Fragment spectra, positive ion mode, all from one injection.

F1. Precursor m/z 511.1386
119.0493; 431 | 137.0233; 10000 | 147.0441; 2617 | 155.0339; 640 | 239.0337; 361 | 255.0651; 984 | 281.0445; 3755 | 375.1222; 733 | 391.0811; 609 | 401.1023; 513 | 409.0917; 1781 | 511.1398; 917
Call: C30H23O8+; most likely C30H22O8 as [M+H]+. No structure assigned. Estimated probability 0.99. Retention 560 s.
Assigned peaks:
- m/z 511.1398 C30H23O8+ (precursor)
- m/z 409.0917 C22H17O8+ (C8H6 lost)
- m/z 401.1023 C24H17O6+ (C6H6O2 lost)
- m/z 391.0811 C22H15O7+ (C8H8O lost)
- m/z 375.1222 C23H19O5+ (C7H4O3 lost)
- m/z 281.0445 C16H9O5+
- m/z 255.0651 C15H11O4+
- m/z 155.0339 C7H7O4+
- m/z 147.0441 C9H7O2+
- m/z 137.0233 C7H5O3+
- m/z 119.0493 C8H7O+
Ranked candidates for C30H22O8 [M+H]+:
- O=C(C=Cc1ccc(O)c(-c2cc(C(=O)C=Cc3ccc(O)cc3)c(O)cc2O)c1)c1ccc(O)cc1O 26%
- O=C1CC(c2ccc(O)c(-c3c(O)ccc4c3OC(c3ccc(O)cc3)CC4=O)c2)Oc2cc(O)ccc21 9%
- O=C1CC(c2ccc(O)cc2)Oc2cc3c(cc21)C(C(=O)c1ccc(O)cc1O)C(c1ccc(O)cc1)O3 7%
- O=C1CC(c2ccc(O)cc2)Oc2c1ccc1c2C(C(=O)c2ccc(O)cc2O)C(c2ccc(O)cc2)O1 6%
- something else 52%

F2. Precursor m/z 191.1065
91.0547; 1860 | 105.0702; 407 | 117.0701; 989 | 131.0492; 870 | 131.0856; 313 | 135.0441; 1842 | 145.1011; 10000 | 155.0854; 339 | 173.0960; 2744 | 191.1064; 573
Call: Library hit: Butylphthalide; C12H14O2; [M+H]+; CCCCC1OC(=O)c2ccccc21. Retention 555 s.
Assigned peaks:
- m/z 191.1064 C12H15O2+ (precursor)
- m/z 173.0960 C12H13O+ (H2O lost)
- m/z 155.0854 C12H11+ (2 H2O lost)
- m/z 145.1011 C11H13+ (CH2O2 lost)
- m/z 135.0441 C8H7O2+ from *C1OC(=O)c2ccccc21
- m/z 131.0492 C9H7O+ (C3H8O lost)
- m/z 117.0701 C9H9+ (C3H6O2 lost)
- m/z 105.0702 C8H9+ (C4H6O2 lost)
- m/z 91.0547 C7H7+ benzyl/tropylium

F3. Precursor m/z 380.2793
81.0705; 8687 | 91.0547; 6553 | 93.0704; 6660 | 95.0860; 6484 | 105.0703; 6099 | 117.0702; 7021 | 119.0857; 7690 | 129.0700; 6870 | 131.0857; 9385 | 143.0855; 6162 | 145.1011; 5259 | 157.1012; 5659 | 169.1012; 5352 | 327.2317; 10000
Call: C22H38NO4+; most likely C22H34O4 as [M+NH4]+. No structure assigned. Estimated probability 0.84. Retention 574 s.
Assigned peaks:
- m/z 327.2317 C22H31O2+ (2 H2O + NH3 lost)
- m/z 169.1012 C13H13+
- m/z 157.1012 C12H13+
- m/z 145.1011 C11H13+
- m/z 143.0855 C11H11+
- m/z 131.0857 C10H11+
- m/z 129.0700 C10H9+
- m/z 119.0857 C9H11+
- m/z 117.0702 C9H9+
- m/z 105.0703 C8H9+
- m/z 95.0860 C7H11+
- m/z 93.0704 C7H9+
- m/z 91.0547 C7H7+
- m/z 81.0705 C6H9+

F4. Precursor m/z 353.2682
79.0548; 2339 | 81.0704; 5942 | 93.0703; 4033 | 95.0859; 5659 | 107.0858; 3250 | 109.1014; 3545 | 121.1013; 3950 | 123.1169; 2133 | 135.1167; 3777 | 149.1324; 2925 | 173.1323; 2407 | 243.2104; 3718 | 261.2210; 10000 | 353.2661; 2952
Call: Ion formula C21H37O4+; adduct and structure open. Estimated probability 1.00. Retention 605 s.
Assigned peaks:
- m/z 353.2661 C21H37O4+ (precursor)
- m/z 261.2210 C18H29O+ (C3H8O3 lost)
- m/z 243.2104 C18H27+ (C3H10O4 lost)
- m/z 173.1323 C13H17+ (C8H20O4 lost)
- m/z 149.1324 C11H17+
- m/z 135.1167 C10H15+
- m/z 123.1169 C9H15+
- m/z 121.1013 C9H13+
- m/z 109.1014 C8H13+
- m/z 107.0858 C8H11+
- m/z 95.0859 C7H11+
- m/z 93.0703 C7H9+
- m/z 81.0704 C6H9+
- m/z 79.0548 C6H7+

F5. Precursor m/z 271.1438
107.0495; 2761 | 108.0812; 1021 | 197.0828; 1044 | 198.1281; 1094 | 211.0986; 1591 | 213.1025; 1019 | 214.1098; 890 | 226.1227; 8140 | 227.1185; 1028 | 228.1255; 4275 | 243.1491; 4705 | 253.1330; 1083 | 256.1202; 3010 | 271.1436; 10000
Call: C16H19N2O2+; most likely C16H18N2O2 as [M+H]+. No structure assigned. Estimated probability 0.89. Retention 557 s.
Assigned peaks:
- m/z 271.1436 C16H19N2O2+ (precursor)
- m/z 256.1202 C15H16N2O2+•
- m/z 253.1330 C16H17N2O+ (H2O lost)
- m/z 243.1491 C15H19N2O+ (CO lost)
- m/z 228.1255 C14H16N2O+•
- m/z 227.1185 C14H15N2O+ (C2H4O lost)
- m/z 226.1227 C15H16NO+ (CH3NO lost)
- m/z 214.1098 C13H14N2O+•
- m/z 213.1025 C13H13N2O+ (C3H6O lost)
- m/z 211.0986 C14H13NO+•
- m/z 198.1281 C14H16N+ (C2H3NO2 lost)
- m/z 197.0828 C13H11NO+•
- m/z 108.0812 C7H10N+ (C9H9NO2 lost)
- m/z 107.0495 C7H7O+ (C9H12N2O lost)

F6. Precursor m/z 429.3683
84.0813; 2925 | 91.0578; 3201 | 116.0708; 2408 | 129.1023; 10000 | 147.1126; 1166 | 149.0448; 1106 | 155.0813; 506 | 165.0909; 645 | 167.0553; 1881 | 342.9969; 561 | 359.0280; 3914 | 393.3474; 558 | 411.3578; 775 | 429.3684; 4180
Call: C24H49N2O4+; most likely C24H48N2O4 as [M+H]+. No structure assigned. Class: Carboxylic acids and derivatives. Estimated probability 0.94. Retention 610 s.
Assigned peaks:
- m/z 429.3684 C24H49N2O4+ (precursor)
- m/z 411.3578 C24H47N2O3+ (H2O lost)
- m/z 393.3474 C24H45N2O2+ (2 H2O lost)
- m/z 165.0909 C10H13O2+
- m/z 155.0813 C7H11N2O2+
- m/z 147.1126 C6H15N2O2+
- m/z 129.1023 C6H13N2O+
- m/z 116.0708 C5H10NO2+
- m/z 84.0813 C5H10N+
Ranked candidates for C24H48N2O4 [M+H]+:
- CCCCCCCCCCCCCCCC(O)CC(=O)NC(CCCCN)C(=O)O (in silico) 17%
- CCCCCCCCCCCCCCCCC(O)CC(=O)NC(CCCN)C(=O)O (in silico) 4%
- something else 79%

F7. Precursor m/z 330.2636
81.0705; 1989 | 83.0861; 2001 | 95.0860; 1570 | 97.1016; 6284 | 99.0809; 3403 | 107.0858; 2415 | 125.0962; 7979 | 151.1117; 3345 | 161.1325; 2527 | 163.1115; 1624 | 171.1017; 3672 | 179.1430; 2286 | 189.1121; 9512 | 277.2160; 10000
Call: Ion formula C18H36NO4+; adduct and structure open. Estimated probability 1.00. Retention 562 s.
Assigned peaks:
- m/z 277.2160 C18H29O2+ (2 H2O + NH3 lost)
- m/z 189.1121 C9H17O4+ (C9H19N lost)
- m/z 179.1430 C12H19O+ (C6H17NO3 lost)
- m/z 171.1017 C9H15O3+ (C9H21NO lost)
- m/z 163.1115 C11H15O+ (C7H21NO3 lost)
- m/z 161.1325 C12H17+ (C6H19NO4 lost)
- m/z 151.1117 C10H15O+ (C8H21NO3 lost)
- m/z 125.0962 C8H13O+
- m/z 107.0858 C8H11+
- m/z 99.0809 C6H11O+
- m/z 97.1016 C7H13+
- m/z 95.0860 C7H11+
- m/z 83.0861 C6H11+
- m/z 81.0705 C6H9+

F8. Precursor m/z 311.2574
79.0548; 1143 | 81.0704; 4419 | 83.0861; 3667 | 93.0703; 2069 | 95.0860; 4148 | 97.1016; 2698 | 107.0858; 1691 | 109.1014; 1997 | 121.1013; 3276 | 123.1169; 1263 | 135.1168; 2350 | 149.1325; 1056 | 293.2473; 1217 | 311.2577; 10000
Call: Ion formula C19H35O3+; adduct and structure open. Class: Glycerolipids. Estimated probability 1.00. Retention 608 s.
Assigned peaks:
- m/z 311.2577 C19H35O3+ (precursor)
- m/z 293.2473 C19H33O2+ (H2O lost)
- m/z 149.1325 C11H17+ (C8H18O3 lost)
- m/z 135.1168 C10H15+ (C9H20O3 lost)
- m/z 123.1169 C9H15+ (C10H20O3 lost)
- m/z 121.1013 C9H13+ (C10H22O3 lost)
- m/z 109.1014 C8H13+
- m/z 107.0858 C8H11+
- m/z 97.1016 C7H13+
- m/z 95.0860 C7H11+
- m/z 93.0703 C7H9+
- m/z 83.0861 C6H11+
- m/z 81.0704 C6H9+
- m/z 79.0548 C6H7+

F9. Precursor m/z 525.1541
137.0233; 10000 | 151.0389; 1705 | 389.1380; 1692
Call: C31H25O8+; most likely C31H24O8 as [M+H]+. No structure assigned. Estimated probability 0.99. Retention 559 s.
Assigned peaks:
- m/z 389.1380 C24H21O5+ (C7H4O3 lost)
- m/z 151.0389 C8H7O3+
- m/z 137.0233 C7H5O3+
Ranked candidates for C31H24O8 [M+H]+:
- COc1ccc(C(=O)C=Cc2ccc3c(c2)C(C(=O)c2ccc(O)cc2O)C(c2ccc(O)cc2)O3)c(O)c1 (in silico) 12%
- something else 88%

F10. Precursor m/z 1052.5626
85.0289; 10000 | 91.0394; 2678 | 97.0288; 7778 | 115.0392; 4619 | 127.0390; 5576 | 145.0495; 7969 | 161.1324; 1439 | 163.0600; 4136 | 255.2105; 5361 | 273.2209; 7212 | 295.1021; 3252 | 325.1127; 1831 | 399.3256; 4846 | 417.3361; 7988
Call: C50H86NO22+; most likely C50H82O22 as [M+NH4]+. No structure assigned. Estimated probability 1.00. Retention 583 s.
Assigned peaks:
- m/z 417.3361 C27H45O3+
- m/z 399.3256 C27H43O2+
- m/z 325.1127 C12H21O10+
- m/z 295.1021 C11H19O9+
- m/z 273.2209 C19H29O+
- m/z 255.2105 C19H27+
- m/z 163.0600 C6H11O5+
- m/z 161.1324 C12H17+
- m/z 145.0495 C6H9O4+
- m/z 127.0390 C6H7O3+
- m/z 115.0392 C5H7O3+
- m/z 97.0288 C5H5O2+
- m/z 91.0394 C3H7O3+
- m/z 85.0289 C4H5O2+

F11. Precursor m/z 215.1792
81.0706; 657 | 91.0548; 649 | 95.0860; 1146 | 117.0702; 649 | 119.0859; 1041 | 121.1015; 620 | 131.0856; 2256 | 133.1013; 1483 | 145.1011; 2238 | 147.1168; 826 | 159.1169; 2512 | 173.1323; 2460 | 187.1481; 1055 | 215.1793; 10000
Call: Ion formula C16H23+; adduct and structure open. Estimated probability 1.00. Retention 567 s.
Assigned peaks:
- m/z 215.1793 C16H23+ (precursor)
- m/z 187.1481 C14H19+ (C2H4 lost)
- m/z 173.1323 C13H17+ (C3H6 lost)
- m/z 159.1169 C12H15+ (C4H8 lost)
- m/z 147.1168 C11H15+ (C5H8 lost)
- m/z 145.1011 C11H13+ (C5H10 lost)
- m/z 133.1013 C10H13+ (C6H10 lost)
- m/z 131.0856 C10H11+ (C6H12 lost)
- m/z 121.1015 C9H13+ (C7H10 lost)
- m/z 119.0859 C9H11+ (C7H12 lost)
- m/z 117.0702 C9H9+ (C7H14 lost)
- m/z 95.0860 C7H11+ (C9H12 lost)
- m/z 91.0548 C7H7+ (C9H16 lost)
- m/z 81.0706 C6H9+ (C10H14 lost)

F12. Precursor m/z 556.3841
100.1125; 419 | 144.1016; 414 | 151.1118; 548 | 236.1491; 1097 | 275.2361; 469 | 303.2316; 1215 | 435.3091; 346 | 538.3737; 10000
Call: Ion formula probably C30H54NO8+. Estimated probability 0.69. Retention 549 s.
Assigned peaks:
- m/z 538.3737 C30H52NO7+ (H2O lost)
- m/z 303.2316 C20H31O2+
- m/z 236.1491 C10H22NO5+
- m/z 151.1118 C10H15O+
- m/z 144.1016 C7H14NO2+
- m/z 100.1125 C6H14N+

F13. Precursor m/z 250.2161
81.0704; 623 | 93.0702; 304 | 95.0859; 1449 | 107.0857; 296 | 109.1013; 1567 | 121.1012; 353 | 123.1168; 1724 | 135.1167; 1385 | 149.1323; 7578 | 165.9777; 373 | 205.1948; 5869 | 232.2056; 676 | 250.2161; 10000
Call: Ion formula C16H28NO+; adduct and structure open. Estimated probability 1.00. Retention 609 s.
Assigned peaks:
- m/z 250.2161 C16H28NO+ (precursor)
- m/z 232.2056 C16H26N+ (H2O lost)
- m/z 205.1948 C15H25+ (CH3NO lost)
- m/z 149.1323 C11H17+ (C5H11NO lost)
- m/z 135.1167 C10H15+ (C6H13NO lost)
- m/z 123.1168 C9H15+ (C7H13NO lost)
- m/z 121.1012 C9H13+ (C7H15NO lost)
- m/z 109.1013 C8H13+ (C8H15NO lost)
- m/z 95.0859 C7H11+ (C9H17NO lost)
- m/z 93.0702 C7H9+ (C9H19NO lost)
- m/z 81.0704 C6H9+ (C10H19NO lost)

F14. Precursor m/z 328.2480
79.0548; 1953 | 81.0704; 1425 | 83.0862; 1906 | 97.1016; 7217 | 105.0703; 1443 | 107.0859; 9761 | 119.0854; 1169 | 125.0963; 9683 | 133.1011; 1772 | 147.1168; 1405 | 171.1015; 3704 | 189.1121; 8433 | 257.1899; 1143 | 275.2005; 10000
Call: Ion formula C18H34NO4+; adduct and structure open. Estimated probability 1.00. Retention 538 s.
Assigned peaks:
- m/z 275.2005 C18H27O2+ (2 H2O + NH3 lost)
- m/z 257.1899 C18H25O+ (H9NO3 lost)
- m/z 189.1121 C9H17O4+ (C9H17N lost)
- m/z 171.1015 C9H15O3+ (C9H19NO lost)
- m/z 147.1168 C11H15+ (C7H19NO4 lost)
- m/z 133.1011 C10H13+ (C8H21NO4 lost)
- m/z 125.0963 C8H13O+
- m/z 119.0854 C9H11+
- m/z 107.0859 C8H11+
- m/z 105.0703 C8H9+
- m/z 97.1016 C7H13+
- m/z 83.0862 C6H11+
- m/z 81.0704 C6H9+
- m/z 79.0548 C6H7+

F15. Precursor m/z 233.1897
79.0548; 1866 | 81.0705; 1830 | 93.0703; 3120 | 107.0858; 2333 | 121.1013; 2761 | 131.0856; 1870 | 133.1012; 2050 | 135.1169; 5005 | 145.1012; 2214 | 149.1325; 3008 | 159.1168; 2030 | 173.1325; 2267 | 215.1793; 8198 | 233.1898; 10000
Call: Ion formula C16H25O+; adduct and structure open. Estimated probability 1.00. Retention 566 s.
Assigned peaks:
- m/z 233.1898 C16H25O+ (precursor)
- m/z 215.1793 C16H23+ (H2O lost)
- m/z 173.1325 C13H17+ (C3H8O lost)
- m/z 159.1168 C12H15+ (C4H10O lost)
- m/z 149.1325 C11H17+ (C5H8O lost)
- m/z 145.1012 C11H13+ (C5H12O lost)
- m/z 135.1169 C10H15+ (C6H10O lost)
- m/z 133.1012 C10H13+ (C6H12O lost)
- m/z 131.0856 C10H11+ (C6H14O lost)
- m/z 121.1013 C9H13+ (C7H12O lost)
- m/z 107.0858 C8H11+ (C8H14O lost)
- m/z 93.0703 C7H9+ (C9H16O lost)
- m/z 81.0705 C6H9+ (C10H16O lost)
- m/z 79.0548 C6H7+ (C10H18O lost)

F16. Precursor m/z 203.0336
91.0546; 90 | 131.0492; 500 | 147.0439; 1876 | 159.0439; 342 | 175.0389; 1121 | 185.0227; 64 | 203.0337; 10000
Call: Ion formula C11H7O4+; adduct and structure open. Estimated probability 0.99. Retention 588 s.
Assigned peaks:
- m/z 203.0337 C11H7O4+ (precursor)
- m/z 175.0389 C10H7O3+ (CO lost)
- m/z 159.0439 C10H7O2+ (CO2 lost)
- m/z 147.0439 C9H7O2+ (C2O2 lost)
- m/z 131.0492 C9H7O+ (C2O3 lost)

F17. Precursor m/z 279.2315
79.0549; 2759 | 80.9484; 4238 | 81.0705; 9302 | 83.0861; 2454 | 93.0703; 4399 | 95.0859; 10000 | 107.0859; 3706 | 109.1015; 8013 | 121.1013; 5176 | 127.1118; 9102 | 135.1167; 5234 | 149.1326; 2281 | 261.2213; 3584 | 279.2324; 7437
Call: Ion formula C18H31O2+; adduct and structure open. Estimated probability 1.00. Retention 550 s.
Assigned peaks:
- m/z 279.2324 C18H31O2+ (precursor)
- m/z 261.2213 C18H29O+ (H2O lost)
- m/z 149.1326 C11H17+ (C7H14O2 lost)
- m/z 135.1167 C10H15+ (C8H16O2 lost)
- m/z 127.1118 C8H15O+ (C10H16O lost)
- m/z 121.1013 C9H13+ (C9H18O2 lost)
- m/z 109.1015 C8H13+ (C10H18O2 lost)
- m/z 107.0859 C8H11+ (C10H20O2 lost)
- m/z 95.0859 C7H11+ (C11H20O2 lost)
- m/z 93.0703 C7H9+ (C11H22O2 lost)
- m/z 83.0861 C6H11+ (C12H20O2 lost)
- m/z 81.0705 C6H9+ (C12H22O2 lost)
- m/z 79.0549 C6H7+

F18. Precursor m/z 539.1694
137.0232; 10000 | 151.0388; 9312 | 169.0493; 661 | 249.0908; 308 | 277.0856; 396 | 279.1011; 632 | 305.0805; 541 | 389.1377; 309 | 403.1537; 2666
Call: Ion formula C32H27O8+; adduct and structure open. Estimated probability 1.00. Retention 591 s.
Assigned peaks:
- m/z 403.1537 C25H23O5+ (C7H4O3 lost)
- m/z 305.0805 C19H13O4+
- m/z 279.1011 C18H15O3+
- m/z 169.0493 C8H9O4+
- m/z 151.0388 C8H7O3+
- m/z 137.0232 C7H5O3+

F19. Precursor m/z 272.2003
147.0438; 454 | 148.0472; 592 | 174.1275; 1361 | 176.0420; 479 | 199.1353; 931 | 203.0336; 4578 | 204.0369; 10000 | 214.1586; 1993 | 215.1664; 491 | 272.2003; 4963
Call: Not annotated. Retention 580 s.

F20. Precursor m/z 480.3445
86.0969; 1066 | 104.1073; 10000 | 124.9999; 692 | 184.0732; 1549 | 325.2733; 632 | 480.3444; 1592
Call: Ion formula C24H51NO6P+; adduct and structure open. Estimated probability 1.00. Retention 602 s.
Assigned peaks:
- m/z 480.3444 C24H51NO6P+ (precursor)
- m/z 325.2733 C20H37O3+ (C4H14NO3P lost)
- m/z 184.0732 C5H15NO4P+
- m/z 124.9999 C2H6O4P+
- m/z 104.1073 C5H14NO+
- m/z 86.0969 C5H12N+

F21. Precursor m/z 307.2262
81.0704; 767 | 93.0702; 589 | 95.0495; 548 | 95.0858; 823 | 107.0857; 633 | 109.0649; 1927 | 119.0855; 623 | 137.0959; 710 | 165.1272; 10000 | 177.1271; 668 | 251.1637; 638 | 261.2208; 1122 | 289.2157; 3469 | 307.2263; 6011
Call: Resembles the [M+H-H2O]+ spectrum of FA 18:3;O (m/z 277.2162); the precursor differs by +CH2O. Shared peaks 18, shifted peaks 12. That gives C19H31O3+. The formula is firmer than the structure. Retention 603 s.
Assigned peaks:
- m/z 307.2263 C19H31O3+ (precursor)
- m/z 289.2157 C19H29O2+ (H2O lost)
- m/z 261.2208 C18H29O+ (CH2O2 lost)
- m/z 251.1637 C15H23O3+ (C4H8 lost)
- m/z 177.1271 C12H17O+ (C7H14O2 lost)
- m/z 165.1272 C11H17O+ (C8H14O2 lost)
- m/z 137.0959 C9H13O+ (C10H18O2 lost)
- m/z 119.0855 C9H11+ (C10H20O3 lost)
- m/z 109.0649 C7H9O+ (C12H22O2 lost)
- m/z 107.0857 C8H11+
- m/z 95.0858 C7H11+
- m/z 93.0702 C7H9+
- m/z 81.0704 C6H9+

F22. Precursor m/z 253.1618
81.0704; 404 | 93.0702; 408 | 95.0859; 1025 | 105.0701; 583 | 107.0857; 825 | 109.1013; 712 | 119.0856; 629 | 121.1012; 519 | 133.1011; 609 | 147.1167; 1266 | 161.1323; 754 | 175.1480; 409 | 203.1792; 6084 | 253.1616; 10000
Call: Ion formula C15H25OS+; adduct and structure open. Estimated probability 0.94. Retention 595 s.
Assigned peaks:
- m/z 253.1616 C15H25OS+ (precursor)
- m/z 203.1792 C15H23+ (H2OS lost)
- m/z 175.1480 C13H19+ (C2H6OS lost)
- m/z 161.1323 C12H17+ (C3H8OS lost)
- m/z 147.1167 C11H15+ (C4H10OS lost)
- m/z 133.1011 C10H13+ (C5H12OS lost)
- m/z 121.1012 C9H13+ (C6H12OS lost)
- m/z 119.0856 C9H11+ (C6H14OS lost)
- m/z 109.1013 C8H13+ (C7H12OS lost)
- m/z 107.0857 C8H11+ (C7H14OS lost)
- m/z 105.0701 C8H9+ (C7H16OS lost)
- m/z 95.0859 C7H11+ (C8H14OS lost)
- m/z 93.0702 C7H9+ (C8H16OS lost)
- m/z 81.0704 C6H9+ (C9H16OS lost)

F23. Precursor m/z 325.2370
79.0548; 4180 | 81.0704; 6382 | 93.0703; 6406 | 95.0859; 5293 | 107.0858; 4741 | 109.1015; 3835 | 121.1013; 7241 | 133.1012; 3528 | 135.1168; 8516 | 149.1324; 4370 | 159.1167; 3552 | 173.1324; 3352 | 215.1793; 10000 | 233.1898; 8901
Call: Ion formula C19H33O4+; adduct and structure open. Estimated probability 1.00. Retention 577 s.
Assigned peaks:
- m/z 233.1898 C16H25O+ (C3H8O3 lost)
- m/z 215.1793 C16H23+ (C3H10O4 lost)
- m/z 173.1324 C13H17+ (C6H16O4 lost)
- m/z 159.1167 C12H15+ (C7H18O4 lost)
- m/z 149.1324 C11H17+ (C8H16O4 lost)
- m/z 135.1168 C10H15+ (C9H18O4 lost)
- m/z 133.1012 C10H13+ (C9H20O4 lost)
- m/z 121.1013 C9H13+
- m/z 109.1015 C8H13+
- m/z 107.0858 C8H11+
- m/z 95.0859 C7H11+
- m/z 93.0703 C7H9+
- m/z 81.0704 C6H9+
- m/z 79.0548 C6H7+

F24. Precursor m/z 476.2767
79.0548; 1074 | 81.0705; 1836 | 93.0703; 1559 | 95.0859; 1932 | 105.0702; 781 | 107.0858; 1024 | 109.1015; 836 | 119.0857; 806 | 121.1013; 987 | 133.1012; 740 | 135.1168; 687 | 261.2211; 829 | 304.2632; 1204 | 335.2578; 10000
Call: [M+H]+ of LPE 18:3, C23H42NO7P (rule-based lipid annotation). The chain is known only by its carbons and double bonds. Retention 583 s.
Assigned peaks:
- m/z 335.2578 C21H35O3+ (C2H8NO4P lost)
- m/z 304.2632 C20H34NO+ (C3H9O6P lost)
- m/z 261.2211 C18H29O+
- m/z 135.1168 C10H15+
- m/z 133.1012 C10H13+
- m/z 121.1013 C9H13+
- m/z 119.0857 C9H11+
- m/z 109.1015 C8H13+
- m/z 107.0858 C8H11+
- m/z 105.0702 C8H9+
- m/z 95.0859 C7H11+
- m/z 93.0703 C7H9+
- m/z 81.0705 C6H9+
- m/z 79.0548 C6H7+

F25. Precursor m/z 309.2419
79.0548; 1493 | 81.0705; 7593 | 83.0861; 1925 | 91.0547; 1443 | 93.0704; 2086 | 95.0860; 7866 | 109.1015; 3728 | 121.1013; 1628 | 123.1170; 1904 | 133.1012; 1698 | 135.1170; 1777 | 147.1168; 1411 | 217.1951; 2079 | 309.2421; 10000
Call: Ion formula C19H33O3+; adduct and structure open. Estimated probability 1.00. Retention 588 s.
Assigned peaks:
- m/z 309.2421 C19H33O3+ (precursor)
- m/z 217.1951 C16H25+ (C3H8O3 lost)
- m/z 147.1168 C11H15+ (C8H18O3 lost)
- m/z 135.1170 C10H15+ (C9H18O3 lost)
- m/z 133.1012 C10H13+ (C9H20O3 lost)
- m/z 123.1170 C9H15+ (C10H18O3 lost)
- m/z 121.1013 C9H13+ (C10H20O3 lost)
- m/z 109.1015 C8H13+
- m/z 95.0860 C7H11+
- m/z 93.0704 C7H9+
- m/z 91.0547 C7H7+
- m/z 83.0861 C6H11+
- m/z 81.0705 C6H9+
- m/z 79.0548 C6H7+

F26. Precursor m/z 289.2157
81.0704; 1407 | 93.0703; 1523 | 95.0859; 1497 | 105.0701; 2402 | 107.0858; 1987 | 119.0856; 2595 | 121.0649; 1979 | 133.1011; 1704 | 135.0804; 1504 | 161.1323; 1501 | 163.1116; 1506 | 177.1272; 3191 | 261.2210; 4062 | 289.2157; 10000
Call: Ion formula C19H29O2+; adduct and structure open. Estimated probability 1.00. May be an in-source fragment of F21. Retention 604 s.
Assigned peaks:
- m/z 289.2157 C19H29O2+ (precursor)
- m/z 261.2210 C18H29O+ (CO lost)
- m/z 177.1272 C12H17O+ (C7H12O lost)
- m/z 163.1116 C11H15O+ (C8H14O lost)
- m/z 161.1323 C12H17+ (C7H12O2 lost)
- m/z 135.0804 C9H11O+ (C10H18O lost)
- m/z 133.1011 C10H13+ (C9H16O2 lost)
- m/z 121.0649 C8H9O+ (C11H20O lost)
- m/z 119.0856 C9H11+ (C10H18O2 lost)
- m/z 107.0858 C8H11+ (C11H18O2 lost)
- m/z 105.0701 C8H9+ (C11H20O2 lost)
- m/z 95.0859 C7H11+ (C12H18O2 lost)
- m/z 93.0703 C7H9+ (C12H20O2 lost)
- m/z 81.0704 C6H9+

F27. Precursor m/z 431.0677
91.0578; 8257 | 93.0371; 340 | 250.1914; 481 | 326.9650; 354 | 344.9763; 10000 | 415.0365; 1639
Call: No annotation. Retention 556 s.

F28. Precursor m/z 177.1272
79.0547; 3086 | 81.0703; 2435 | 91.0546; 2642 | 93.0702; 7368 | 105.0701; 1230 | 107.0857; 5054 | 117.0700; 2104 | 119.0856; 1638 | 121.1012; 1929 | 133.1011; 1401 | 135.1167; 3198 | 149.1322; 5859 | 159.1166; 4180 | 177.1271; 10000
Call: Ion formula C12H17O+; adduct and structure open. Estimated probability 1.00. Retention 584 s.
Assigned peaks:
- m/z 177.1271 C12H17O+ (precursor)
- m/z 159.1166 C12H15+ (H2O lost)
- m/z 149.1322 C11H17+ (CO lost)
- m/z 135.1167 C10H15+ (C2H2O lost)
- m/z 133.1011 C10H13+ (C2H4O lost)
- m/z 121.1012 C9H13+ (C3H4O lost)
- m/z 119.0856 C9H11+ (C3H6O lost)
- m/z 117.0700 C9H9+ (C3H8O lost)
- m/z 107.0857 C8H11+ (C4H6O lost)
- m/z 105.0701 C8H9+ (C4H8O lost)
- m/z 93.0702 C7H9+ (C5H8O lost)
- m/z 91.0546 C7H7+ (C5H10O lost)
- m/z 81.0703 C6H9+ (C6H8O lost)
- m/z 79.0547 C6H7+ (C6H10O lost)

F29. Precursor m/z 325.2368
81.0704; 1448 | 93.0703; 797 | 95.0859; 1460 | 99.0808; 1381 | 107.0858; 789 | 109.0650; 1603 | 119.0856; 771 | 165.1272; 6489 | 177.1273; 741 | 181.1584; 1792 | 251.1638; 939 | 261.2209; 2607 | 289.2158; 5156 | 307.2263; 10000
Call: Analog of FA 18:2;O; mass difference +27.9949, +CO. 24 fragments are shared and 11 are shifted. That gives C19H32O4 ([M+H]+). The formula is firmer than the structure. Retention 608 s.
Assigned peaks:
- m/z 307.2263 C19H31O3+ (H2O lost)
- m/z 289.2158 C19H29O2+ (2 H2O lost)
- m/z 261.2209 C18H29O+ (CH2O2 + H2O lost)
- m/z 251.1638 C15H23O3+ (C4H10O lost)
- m/z 181.1584 C12H21O+ (C7H12O3 lost)
- m/z 177.1273 C12H17O+ (C7H16O3 lost)
- m/z 165.1272 C11H17O+ (C8H16O3 lost)
- m/z 119.0856 C9H11+
- m/z 109.0650 C7H9O+
- m/z 107.0858 C8H11+
- m/z 99.0808 C6H11O+
- m/z 95.0859 C7H11+
- m/z 93.0703 C7H9+
- m/z 81.0704 C6H9+

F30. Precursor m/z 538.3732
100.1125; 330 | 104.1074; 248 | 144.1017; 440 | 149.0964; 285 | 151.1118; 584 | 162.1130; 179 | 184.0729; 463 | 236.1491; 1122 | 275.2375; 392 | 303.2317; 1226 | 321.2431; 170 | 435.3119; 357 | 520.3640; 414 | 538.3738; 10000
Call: Precursor ion composition C30H52NO7+; no structure assigned. Retention 551 s.
Assigned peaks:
- m/z 538.3738 C30H52NO7+ (precursor)
- m/z 520.3640 C30H50NO6+ (H2O lost)
- m/z 435.3119 C26H43O5+ (C4H9NO2 lost)
- m/z 321.2431 C20H33O3+
- m/z 303.2317 C20H31O2+
- m/z 275.2375 C19H31O+
- m/z 236.1491 C10H22NO5+
- m/z 184.0729 C9H12O4+•
- m/z 162.1130 C7H16NO3+
- m/z 151.1118 C10H15O+
- m/z 149.0964 C10H13O+
- m/z 144.1017 C7H14NO2+
- m/z 104.1074 C5H14NO+
- m/z 100.1125 C6H14N+

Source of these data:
Source given for the study: environmental samples
Mass spectrometer: Q Exactive
Preparation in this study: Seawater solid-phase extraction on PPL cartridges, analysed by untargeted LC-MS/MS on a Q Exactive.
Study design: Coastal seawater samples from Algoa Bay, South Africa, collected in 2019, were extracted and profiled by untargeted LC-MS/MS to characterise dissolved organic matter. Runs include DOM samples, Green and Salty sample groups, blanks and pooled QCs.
Material: coastal sea water DOM
Extract: PPL solid-phase extraction
Study: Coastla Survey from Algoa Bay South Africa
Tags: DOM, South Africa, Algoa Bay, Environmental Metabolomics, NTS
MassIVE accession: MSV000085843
